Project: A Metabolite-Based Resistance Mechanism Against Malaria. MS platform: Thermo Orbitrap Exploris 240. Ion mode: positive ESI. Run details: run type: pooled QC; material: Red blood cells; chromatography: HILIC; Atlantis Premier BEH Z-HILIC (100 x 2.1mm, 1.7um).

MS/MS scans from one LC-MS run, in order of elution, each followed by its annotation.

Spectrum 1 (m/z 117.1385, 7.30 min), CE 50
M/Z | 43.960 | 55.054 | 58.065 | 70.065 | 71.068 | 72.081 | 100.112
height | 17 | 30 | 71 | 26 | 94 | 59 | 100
label | - | C4H7+ (loss of C2H10N2) | C3H8N+ (loss of C3H9N) | - | - | C4H10N+ (loss of C2H7N) | C6H14N+ (loss of NH3)
Assignment: C6H17N2+; most likely C6H16N2 as [M+H]+. No structure assigned. Confidence 0.90.

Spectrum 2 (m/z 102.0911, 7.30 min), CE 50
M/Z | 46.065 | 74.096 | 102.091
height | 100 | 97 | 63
label | C2H8N+ (loss of C3H4O) | C4H12N+ (loss of CO) | C5H12NO+ (precursor)
Assignment: The ion is C5H12NO+. Possibly formed in the source. Confidence 1.00.

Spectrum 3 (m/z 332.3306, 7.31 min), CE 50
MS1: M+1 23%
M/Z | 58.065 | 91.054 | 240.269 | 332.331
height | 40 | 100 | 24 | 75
label | C3H8N+ | C7H7+ | C16H34N+ (loss of C7H8) | C23H42N+ (precursor)
Assignment: Benzyl-dimethyl-tetradecylammonium, CCCCCCCCCCCCCC[N+](C)(C)Cc1ccccc1 or a close isomer (C23H42N, [M]+). Confidence 0.97.
Candidates for C23H42N [M]+, with the chance of each: Benzyl-dimethyl-tetradecylammonium, CCCCCCCCCCCCCC[N+](C)(C)Cc1ccccc1 0.97; something else 0.03
